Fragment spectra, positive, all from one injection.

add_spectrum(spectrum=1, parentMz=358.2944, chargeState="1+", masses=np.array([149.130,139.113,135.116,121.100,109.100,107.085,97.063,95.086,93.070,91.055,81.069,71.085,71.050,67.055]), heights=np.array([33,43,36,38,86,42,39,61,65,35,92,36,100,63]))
The ion is C20H40NO4+. (p = 0.99). RT = 47.6 min.
Annotated peaks: 149.130: C11H17+ | 135.116: C10H15+ | 109.100: C8H13+ | 107.085: C8H11+ | 97.063: C6H9O+ | 95.086: C7H11+ | 93.070: C7H9+ | 91.055: C7H7+ | 81.069: C6H9+ | 71.085: C5H11+ | 71.050: C4H7O+ | 67.055: C5H7+

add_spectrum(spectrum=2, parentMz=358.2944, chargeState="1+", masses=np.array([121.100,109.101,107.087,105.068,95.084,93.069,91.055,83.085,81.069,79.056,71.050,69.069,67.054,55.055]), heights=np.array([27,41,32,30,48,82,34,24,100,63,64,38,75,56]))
The ion is C20H40NO4+. (p = 0.99). RT = 47.6 min.
Annotated peaks: 109.101: C8H13+ | 105.068: C8H9+ | 95.084: C7H11+ | 93.069: C7H9+ | 91.055: C7H7+ | 83.085: C6H11+ | 81.069: C6H9+ | 69.069: C5H9+ | 67.054: C5H7+ | 55.055: C4H7+

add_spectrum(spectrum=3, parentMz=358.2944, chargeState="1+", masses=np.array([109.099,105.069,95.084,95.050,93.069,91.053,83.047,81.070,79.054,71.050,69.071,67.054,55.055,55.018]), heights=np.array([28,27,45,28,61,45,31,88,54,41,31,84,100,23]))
The ion is C20H40NO4+. (p = 0.99). RT = 47.6 min.
Annotated peaks: 105.069: C8H9+ | 95.084: C7H11+ | 95.050: C6H7O+ | 93.069: C7H9+ | 91.053: C7H7+ | 83.047: C5H7O+ | 81.070: C6H9+ | 79.054: C6H7+ | 67.054: C5H7+ | 55.055: C4H7+ | 55.018: C3H3O+

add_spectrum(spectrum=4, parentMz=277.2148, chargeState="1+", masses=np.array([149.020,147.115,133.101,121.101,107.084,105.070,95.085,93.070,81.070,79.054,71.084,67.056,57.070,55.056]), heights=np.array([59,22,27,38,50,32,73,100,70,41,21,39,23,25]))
The ion is C18H29O2+. (p = 1.00). RT = 47.6 min.
Annotated peaks: 147.115: C11H15+ loss of C7H14O2 | 107.084: C8H11+ loss of C10H18O2 | 105.070: C8H9+ loss of C10H20O2 | 95.085: C7H11+ loss of C11H18O2 | 93.070: C7H9+ loss of C11H20O2 | 81.070: C6H9+ loss of C12H20O2 | 79.054: C6H7+ loss of C12H22O2 | 71.084: C5H11+ | 57.070: C4H9+

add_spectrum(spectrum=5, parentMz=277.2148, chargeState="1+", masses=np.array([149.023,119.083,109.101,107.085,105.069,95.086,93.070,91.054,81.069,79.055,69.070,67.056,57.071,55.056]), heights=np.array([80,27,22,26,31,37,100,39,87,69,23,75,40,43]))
The ion is C18H29O2+. (p = 1.00). RT = 47.6 min.
Annotated peaks: 109.101: C8H13+ loss of C10H16O2 | 107.085: C8H11+ loss of C10H18O2 | 105.069: C8H9+ loss of C10H20O2 | 95.086: C7H11+ loss of C11H18O2 | 93.070: C7H9+ loss of C11H20O2 | 91.054: C7H7+ loss of C11H22O2 | 81.069: C6H9+ loss of C12H20O2 | 79.055: C6H7+ loss of C12H22O2 | 69.070: C5H9+ | 57.071: C4H9+

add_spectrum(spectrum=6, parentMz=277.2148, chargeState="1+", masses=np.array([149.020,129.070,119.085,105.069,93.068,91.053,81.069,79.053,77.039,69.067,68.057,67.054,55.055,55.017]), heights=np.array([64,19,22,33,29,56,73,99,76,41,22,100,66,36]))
The ion is C18H29O2+. (p = 1.00). RT = 47.6 min.
Annotated peaks: 119.085: C9H11+ loss of C9H18O2 | 105.069: C8H9+ loss of C10H20O2 | 91.053: C7H7+ loss of C11H22O2 | 81.069: C6H9+ loss of C12H20O2 | 79.053: C6H7+ loss of C12H22O2 | 77.039: C6H5+ | 67.054: C5H7+ | 55.055: C4H7+ | 55.017: C3H3O+

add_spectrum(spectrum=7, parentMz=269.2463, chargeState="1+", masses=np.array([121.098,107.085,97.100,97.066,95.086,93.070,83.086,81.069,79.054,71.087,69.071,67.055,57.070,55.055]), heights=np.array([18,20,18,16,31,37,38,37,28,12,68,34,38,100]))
The ion is C17H33O2+. (p = 1.00). RT = 47.7 min.
Annotated peaks: 107.085: C8H11+ loss of C9H22O2 | 97.100: C7H13+ loss of C10H20O2 | 95.086: C7H11+ loss of C10H22O2 | 93.070: C7H9+ loss of C10H24O2 | 83.086: C6H11+ loss of C11H22O2 | 81.069: C6H9+ loss of C11H24O2 | 79.054: C6H7+ loss of C11H26O2 | 71.087: C5H11+ loss of C12H22O2 | 69.071: C5H9+ | 67.055: C5H7+ | 57.070: C4H9+ | 55.055: C4H7+
Ranked candidates for C17H34O3 [M+H-H2O]+: methyl 7-hydroxyhexadecanoate, CCCCCCCCCC(O)CCCCCC(=O)OC: 0.07 | methyl 10-hydroxyhexadecanoate, CCCCCCC(O)CCCCCCCCC(=O)OC: 0.07 | methyl 8-hydroxyhexadecanoate, CCCCCCCCC(O)CCCCCCC(=O)OC: 0.06 | methyl 6-hydroxyhexadecanoate, CCCCCCCCCCC(O)CCCCC(=O)OC: 0.05 | methyl 9-hydroxyhexadecanoate, CCCCCCCC(O)CCCCCCCC(=O)OC: 0.03 | other: 0.72

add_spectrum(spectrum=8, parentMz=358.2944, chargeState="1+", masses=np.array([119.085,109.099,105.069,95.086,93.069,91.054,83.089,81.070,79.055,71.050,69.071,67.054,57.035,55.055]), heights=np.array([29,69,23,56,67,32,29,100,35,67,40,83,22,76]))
The ion is C20H40NO4+. (p = 0.99). RT = 47.7 min.
Annotated peaks: 119.085: C9H11+ | 105.069: C8H9+ | 95.086: C7H11+ | 93.069: C7H9+ | 91.054: C7H7+ | 81.070: C6H9+ | 79.055: C6H7+ | 69.071: C5H9+ | 67.054: C5H7+ | 57.035: C3H5O+ | 55.055: C4H7+

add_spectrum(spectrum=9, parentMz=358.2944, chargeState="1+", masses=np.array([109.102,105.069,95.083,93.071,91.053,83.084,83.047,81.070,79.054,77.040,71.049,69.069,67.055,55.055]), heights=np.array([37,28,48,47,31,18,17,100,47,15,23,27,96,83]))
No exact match. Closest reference: Radiclonic acid, CCC(C)CC(C)CC(CO)CC(C)C=C(C)C=C(CC(C)C(=O)O)C(=O)O ([M+NH4]+ 414.3214), shifted by -56.0262 (-C3H4O). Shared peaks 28, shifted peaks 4. Likely C20H36O4, observed as [M+NH4]+. The scaffold is a hypothesis. RT = 47.7 min.
Annotated peaks: 109.102: C8H13+ | 105.069: C8H9+ | 91.053: C7H7+ | 83.084: C6H11+ | 81.070: C6H9+ | 79.054: C6H7+ | 69.069: C5H9+ | 67.055: C5H7+ | 55.055: C4H7+

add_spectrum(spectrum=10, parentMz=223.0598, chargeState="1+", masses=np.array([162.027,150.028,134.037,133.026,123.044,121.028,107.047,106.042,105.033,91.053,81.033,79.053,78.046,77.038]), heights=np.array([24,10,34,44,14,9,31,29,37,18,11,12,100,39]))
Level 3: C11H10O5 | [M+H]+ | Isofraxidin or isomer | COc1cc2ccc(=O)oc2c(OC)c1O The spectrum does not separate it from Fraxidin (COc1cc2ccc(=O)oc2c(O)c1OC). RT = 47.7 min.
Annotated peaks: 133.026: C8H5O2+ loss of C3H6O3 | 123.044: C7H7O2+ loss of C4H4O3 | 105.033: C7H5O+ loss of C4H6O4 | 81.033: C5H5O+ loss of C6H6O4 | 79.053: C6H7+ loss of C5H4O5 | 77.038: C6H5+ loss of C5H6O5

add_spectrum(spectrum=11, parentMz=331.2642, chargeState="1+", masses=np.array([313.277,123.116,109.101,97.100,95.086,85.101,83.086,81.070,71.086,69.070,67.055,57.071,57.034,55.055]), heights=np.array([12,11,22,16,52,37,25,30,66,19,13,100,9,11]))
The ion is C22H35O2+. (p = 0.99). RT = 47.8 min.
Annotated peaks: 123.116: C9H15+ | 109.101: C8H13+ | 97.100: C7H13+ | 95.086: C7H11+ | 85.101: C6H13+ | 83.086: C6H11+ | 81.070: C6H9+ | 71.086: C5H11+ | 69.070: C5H9+ | 67.055: C5H7+ | 57.071: C4H9+ | 57.034: C3H5O+ | 55.055: C4H7+

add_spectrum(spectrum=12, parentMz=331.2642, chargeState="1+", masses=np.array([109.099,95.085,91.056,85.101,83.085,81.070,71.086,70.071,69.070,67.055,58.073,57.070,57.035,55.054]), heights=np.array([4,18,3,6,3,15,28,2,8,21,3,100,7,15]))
The ion is C22H35O2+. (p = 0.99). RT = 47.8 min.
Annotated peaks: 95.085: C7H11+ | 85.101: C6H13+ | 81.070: C6H9+ | 71.086: C5H11+ | 69.070: C5H9+ | 67.055: C5H7+ | 57.070: C4H9+ | 57.035: C3H5O+ | 55.054: C4H7+

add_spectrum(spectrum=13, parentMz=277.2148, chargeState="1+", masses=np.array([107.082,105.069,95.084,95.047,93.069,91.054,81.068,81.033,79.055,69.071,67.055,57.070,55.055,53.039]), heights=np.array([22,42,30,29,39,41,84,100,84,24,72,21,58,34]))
The ion is C18H29O2+. (p = 1.00). RT = 47.8 min.
Annotated peaks: 105.069: C8H9+ loss of C10H20O2 | 95.084: C7H11+ loss of C11H18O2 | 95.047: C6H7O+ loss of C12H22O | 93.069: C7H9+ loss of C11H20O2 | 91.054: C7H7+ loss of C11H22O2 | 81.068: C6H9+ loss of C12H20O2 | 81.033: C5H5O+ loss of C13H24O | 79.055: C6H7+ loss of C12H22O2 | 69.071: C5H9+ | 67.055: C5H7+ | 57.070: C4H9+ | 55.055: C4H7+ | 53.039: C4H5+

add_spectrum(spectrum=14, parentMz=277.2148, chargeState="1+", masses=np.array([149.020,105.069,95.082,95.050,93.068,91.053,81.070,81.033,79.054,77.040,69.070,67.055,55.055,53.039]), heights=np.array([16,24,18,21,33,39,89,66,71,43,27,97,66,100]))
The ion is C18H29O2+. (p = 1.00). RT = 47.8 min.
Annotated peaks: 105.069: C8H9+ loss of C10H20O2 | 95.050: C6H7O+ loss of C12H22O | 91.053: C7H7+ loss of C11H22O2 | 81.070: C6H9+ loss of C12H20O2 | 81.033: C5H5O+ loss of C13H24O | 79.054: C6H7+ loss of C12H22O2 | 69.070: C5H9+ | 67.055: C5H7+ | 55.055: C4H7+ | 53.039: C4H5+

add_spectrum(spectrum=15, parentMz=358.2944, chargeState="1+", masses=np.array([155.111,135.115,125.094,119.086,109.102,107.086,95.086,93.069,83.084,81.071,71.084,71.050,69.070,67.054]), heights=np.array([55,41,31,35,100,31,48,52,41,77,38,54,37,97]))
The ion is C20H40NO4+. (p = 0.99). RT = 47.8 min.
Annotated peaks: 135.115: C10H15+ | 125.094: C8H13O+ | 119.086: C9H11+ | 109.102: C8H13+ | 107.086: C8H11+ | 95.086: C7H11+ | 93.069: C7H9+ | 83.084: C6H11+ | 81.071: C6H9+ | 71.084: C5H11+ | 71.050: C4H7O+ | 69.070: C5H9+ | 67.054: C5H7+

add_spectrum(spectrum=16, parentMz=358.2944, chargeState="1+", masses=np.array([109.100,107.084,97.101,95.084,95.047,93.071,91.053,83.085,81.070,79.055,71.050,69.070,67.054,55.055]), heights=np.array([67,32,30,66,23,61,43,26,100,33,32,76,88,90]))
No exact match. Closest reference: Radiclonic acid, CCC(C)CC(C)CC(CO)CC(C)C=C(C)C=C(CC(C)C(=O)O)C(=O)O ([M+NH4]+ 414.3214), shifted by -56.0262 (-C3H4O). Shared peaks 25, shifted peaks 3. That gives C20H36O4 ([M+NH4]+). The link is tentative. RT = 47.8 min.
Annotated peaks: 109.100: C8H13+ | 107.084: C8H11+ | 97.101: C7H13+ | 95.084: C7H11+ | 91.053: C7H7+ | 83.085: C6H11+ | 81.070: C6H9+ | 69.070: C5H9+ | 67.054: C5H7+ | 55.055: C4H7+

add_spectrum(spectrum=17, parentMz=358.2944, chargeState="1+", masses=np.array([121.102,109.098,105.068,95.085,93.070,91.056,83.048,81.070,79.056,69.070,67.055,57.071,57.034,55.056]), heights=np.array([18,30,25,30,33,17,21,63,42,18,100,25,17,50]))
The ion is C20H40NO4+. (p = 0.99). RT = 47.8 min.
Annotated peaks: 105.068: C8H9+ | 95.085: C7H11+ | 93.070: C7H9+ | 83.048: C5H7O+ | 81.070: C6H9+ | 69.070: C5H9+ | 67.055: C5H7+ | 57.071: C4H9+ | 57.034: C3H5O+

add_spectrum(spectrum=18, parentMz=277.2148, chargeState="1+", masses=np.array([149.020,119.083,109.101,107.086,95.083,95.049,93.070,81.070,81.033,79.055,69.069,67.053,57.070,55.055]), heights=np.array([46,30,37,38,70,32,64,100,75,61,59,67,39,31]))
The ion is C18H29O2+. (p = 1.00). RT = 47.9 min.
Annotated peaks: 109.101: C8H13+ loss of C10H16O2 | 107.086: C8H11+ loss of C10H18O2 | 95.049: C6H7O+ loss of C12H22O | 93.070: C7H9+ loss of C11H20O2 | 81.070: C6H9+ loss of C12H20O2 | 81.033: C5H5O+ loss of C13H24O | 79.055: C6H7+ loss of C12H22O2 | 69.069: C5H9+ | 67.053: C5H7+ | 57.070: C4H9+ | 55.055: C4H7+

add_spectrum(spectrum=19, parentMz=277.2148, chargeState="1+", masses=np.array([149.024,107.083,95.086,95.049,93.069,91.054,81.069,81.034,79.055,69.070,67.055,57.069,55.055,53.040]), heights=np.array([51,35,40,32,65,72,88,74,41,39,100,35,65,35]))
The ion is C18H29O2+. (p = 1.00). RT = 47.9 min.
Annotated peaks: 95.086: C7H11+ loss of C11H18O2 | 95.049: C6H7O+ loss of C12H22O | 93.069: C7H9+ loss of C11H20O2 | 91.054: C7H7+ loss of C11H22O2 | 81.069: C6H9+ loss of C12H20O2 | 81.034: C5H5O+ loss of C13H24O | 79.055: C6H7+ loss of C12H22O2 | 69.070: C5H9+ | 67.055: C5H7+ | 57.069: C4H9+ | 55.055: C4H7+ | 53.040: C4H5+

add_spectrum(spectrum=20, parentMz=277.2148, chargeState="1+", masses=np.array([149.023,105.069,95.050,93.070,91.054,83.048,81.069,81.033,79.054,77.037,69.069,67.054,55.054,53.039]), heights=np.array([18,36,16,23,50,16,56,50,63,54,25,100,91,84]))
The ion is C18H29O2+. (p = 1.00). RT = 47.9 min.
Annotated peaks: 105.069: C8H9+ loss of C10H20O2 | 95.050: C6H7O+ loss of C12H22O | 93.070: C7H9+ loss of C11H20O2 | 91.054: C7H7+ loss of C11H22O2 | 83.048: C5H7O+ loss of C13H22O | 81.069: C6H9+ loss of C12H20O2 | 81.033: C5H5O+ loss of C13H24O | 79.054: C6H7+ loss of C12H22O2 | 77.037: C6H5+ | 69.069: C5H9+ | 67.054: C5H7+ | 55.054: C4H7+ | 53.039: C4H5+

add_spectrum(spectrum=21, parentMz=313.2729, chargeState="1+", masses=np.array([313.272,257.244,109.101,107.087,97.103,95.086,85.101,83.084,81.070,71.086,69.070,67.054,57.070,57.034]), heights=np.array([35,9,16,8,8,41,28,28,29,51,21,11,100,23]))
The ion is C19H37O3+. Likely class: Glycerolipids. (p = 1.00). RT = 48.0 min.
Annotated peaks: 313.272: precursor | 257.244: C16H33O2+ loss of C3H4O | 109.101: C8H13+ | 95.086: C7H11+ | 85.101: C6H13+ | 83.084: C6H11+ | 81.070: C6H9+ | 71.086: C5H11+ | 69.070: C5H9+ | 67.054: C5H7+ | 57.070: C4H9+ | 57.034: C3H5O+

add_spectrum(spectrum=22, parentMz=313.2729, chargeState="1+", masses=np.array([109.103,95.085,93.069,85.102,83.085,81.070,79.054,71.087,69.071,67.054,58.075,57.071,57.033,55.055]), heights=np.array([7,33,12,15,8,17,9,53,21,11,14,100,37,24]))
The ion is C19H37O3+. (p = 1.00). RT = 48.0 min.
Annotated peaks: 95.085: C7H11+ | 93.069: C7H9+ | 83.085: C6H11+ | 81.070: C6H9+ | 79.054: C6H7+ | 69.071: C5H9+ | 67.054: C5H7+ | 57.071: C4H9+ | 57.033: C3H5O+ | 55.055: C4H7+

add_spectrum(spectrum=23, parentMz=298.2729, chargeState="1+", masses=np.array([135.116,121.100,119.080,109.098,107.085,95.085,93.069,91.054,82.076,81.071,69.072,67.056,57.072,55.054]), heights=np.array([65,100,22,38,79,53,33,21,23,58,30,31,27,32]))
The ion is C18H36NO2+. (p = 1.00). RT = 48.1 min.
Annotated peaks: 135.116: C10H15+ loss of C8H21NO2 | 107.085: C8H11+ loss of C10H25NO2 | 95.085: C7H11+ | 93.069: C7H9+ | 91.054: C7H7+ | 81.071: C6H9+ | 55.054: C4H7+

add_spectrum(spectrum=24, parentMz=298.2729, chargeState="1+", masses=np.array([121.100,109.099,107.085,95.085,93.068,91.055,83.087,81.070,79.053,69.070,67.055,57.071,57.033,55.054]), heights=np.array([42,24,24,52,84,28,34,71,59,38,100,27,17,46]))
The ion is C18H36NO2+. (p = 0.99). RT = 48.1 min.
Annotated peaks: 107.085: C8H11+ loss of C10H25NO2 | 95.085: C7H11+ | 93.068: C7H9+ | 91.055: C7H7+ | 81.070: C6H9+ | 79.053: C6H7+ | 69.070: C5H9+ | 67.055: C5H7+ | 57.071: C4H9+ | 57.033: C3H5O+ | 55.054: C4H7+

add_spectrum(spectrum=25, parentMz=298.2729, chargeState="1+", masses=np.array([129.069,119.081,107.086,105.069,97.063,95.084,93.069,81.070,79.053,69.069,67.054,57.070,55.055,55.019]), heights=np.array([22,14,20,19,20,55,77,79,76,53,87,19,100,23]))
The ion is C18H36NO2+. (p = 1.00). RT = 48.1 min.
Annotated peaks: 107.086: C8H11+ loss of C10H25NO2 | 105.069: C8H9+ loss of C10H27NO2 | 97.063: C6H9O+ | 95.084: C7H11+ | 93.069: C7H9+ | 81.070: C6H9+ | 79.053: C6H7+ | 69.069: C5H9+ | 67.054: C5H7+ | 57.070: C4H9+ | 55.055: C4H7+ | 55.019: C3H3O+

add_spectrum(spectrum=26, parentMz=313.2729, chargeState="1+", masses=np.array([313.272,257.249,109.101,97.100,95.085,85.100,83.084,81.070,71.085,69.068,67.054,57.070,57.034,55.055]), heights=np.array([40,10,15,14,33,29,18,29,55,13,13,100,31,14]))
The ion is C19H37O3+. (p = 1.00). RT = 48.1 min.
Annotated peaks: 313.272: precursor | 109.101: C8H13+ | 97.100: C7H13+ | 95.085: C7H11+ | 85.100: C6H13+ | 83.084: C6H11+ | 81.070: C6H9+ | 71.085: C5H11+ | 69.068: C5H9+ | 67.054: C5H7+ | 57.070: C4H9+ | 57.034: C3H5O+ | 55.055: C4H7+

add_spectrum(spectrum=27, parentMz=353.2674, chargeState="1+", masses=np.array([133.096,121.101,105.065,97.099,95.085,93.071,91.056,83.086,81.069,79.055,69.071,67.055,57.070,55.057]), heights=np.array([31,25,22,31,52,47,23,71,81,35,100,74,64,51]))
The ion is C21H37O4+. (p = 0.97). RT = 48.1 min.
Annotated peaks: 95.085: C7H11+ | 83.086: C6H11+ | 81.069: C6H9+ | 79.055: C6H7+ | 69.071: C5H9+ | 67.055: C5H7+ | 57.070: C4H9+

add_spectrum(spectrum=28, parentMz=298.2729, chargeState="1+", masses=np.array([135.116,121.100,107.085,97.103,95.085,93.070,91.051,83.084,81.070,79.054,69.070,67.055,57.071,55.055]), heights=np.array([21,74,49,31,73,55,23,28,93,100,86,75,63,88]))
The ion is C18H36NO2+. (p = 1.00). RT = 48.2 min.
Annotated peaks: 135.116: C10H15+ loss of C8H21NO2 | 107.085: C8H11+ loss of C10H25NO2 | 95.085: C7H11+ | 93.070: C7H9+ | 83.084: C6H11+ | 81.070: C6H9+ | 79.054: C6H7+ | 69.070: C5H9+ | 67.055: C5H7+ | 57.071: C4H9+ | 55.055: C4H7+

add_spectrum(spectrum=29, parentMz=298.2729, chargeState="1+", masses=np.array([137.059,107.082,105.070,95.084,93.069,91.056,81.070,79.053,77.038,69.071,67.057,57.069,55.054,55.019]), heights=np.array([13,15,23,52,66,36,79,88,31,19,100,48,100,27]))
The ion is C18H36NO2+. (p = 0.99). RT = 48.2 min.
Annotated peaks: 105.070: C8H9+ loss of C10H27NO2 | 95.084: C7H11+ | 93.069: C7H9+ | 81.070: C6H9+ | 79.053: C6H7+ | 77.038: C6H5+ | 57.069: C4H9+ | 55.054: C4H7+ | 55.019: C3H3O+

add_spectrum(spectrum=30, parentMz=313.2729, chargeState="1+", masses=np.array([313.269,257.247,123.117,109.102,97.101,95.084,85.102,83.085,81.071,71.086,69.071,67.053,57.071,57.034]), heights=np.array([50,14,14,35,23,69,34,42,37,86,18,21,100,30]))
The ion is C19H37O3+. Likely class: Glycerolipids. (p = 1.00). RT = 48.2 min.
Annotated peaks: 313.269: precursor | 257.247: C16H33O2+ loss of C3H4O | 123.117: C9H15+ loss of C10H22O3 | 109.102: C8H13+ | 97.101: C7H13+ | 95.084: C7H11+ | 85.102: C6H13+ | 83.085: C6H11+ | 81.071: C6H9+ | 71.086: C5H11+ | 69.071: C5H9+ | 67.053: C5H7+ | 57.071: C4H9+ | 57.034: C3H5O+

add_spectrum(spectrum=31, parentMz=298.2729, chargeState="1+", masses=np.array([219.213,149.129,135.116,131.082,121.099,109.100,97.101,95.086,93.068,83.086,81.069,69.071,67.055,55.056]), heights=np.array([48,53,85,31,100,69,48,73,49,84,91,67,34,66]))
The ion is C18H36NO2+. (p = 0.99). RT = 48.3 min.
Annotated peaks: 135.116: C10H15+ loss of C8H21NO2 | 109.100: C8H13+ loss of C10H23NO2 | 97.101: C7H13+ | 95.086: C7H11+ | 83.086: C6H11+ | 81.069: C6H9+ | 69.071: C5H9+ | 67.055: C5H7+

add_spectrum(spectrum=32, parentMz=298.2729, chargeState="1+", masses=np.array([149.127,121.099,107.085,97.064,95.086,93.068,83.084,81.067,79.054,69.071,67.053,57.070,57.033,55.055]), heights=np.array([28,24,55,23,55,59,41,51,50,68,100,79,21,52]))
The ion is C18H36NO2+. (p = 0.98). RT = 48.3 min.
Annotated peaks: 107.085: C8H11+ loss of C10H25NO2 | 97.064: C6H9O+ | 95.086: C7H11+ | 93.068: C7H9+ | 83.084: C6H11+ | 79.054: C6H7+ | 69.071: C5H9+ | 67.053: C5H7+ | 57.070: C4H9+ | 57.033: C3H5O+ | 55.055: C4H7+

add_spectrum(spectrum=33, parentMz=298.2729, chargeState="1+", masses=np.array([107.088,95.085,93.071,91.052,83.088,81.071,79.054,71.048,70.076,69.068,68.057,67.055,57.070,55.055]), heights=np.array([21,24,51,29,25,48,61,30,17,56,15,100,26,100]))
The ion is C18H36NO2+. (p = 1.00). RT = 48.3 min.
Annotated peaks: 95.085: C7H11+ | 93.071: C7H9+ | 81.071: C6H9+ | 79.054: C6H7+ | 71.048: C4H7O+ | 69.068: C5H9+ | 67.055: C5H7+ | 57.070: C4H9+ | 55.055: C4H7+

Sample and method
Organism or sample type: Sarcandra hainanensis
Acquired on: 6520B Q-TOF LC/MS
Preparation in this study: Plant extract analysed by UPLC-MS/MS on an Agilent 6520B Q-TOF in positive mode, with separate acquisitions for precursor ranges 200-400, 400-600 and 600-1000.
Run details: material: plant extract
Dataset: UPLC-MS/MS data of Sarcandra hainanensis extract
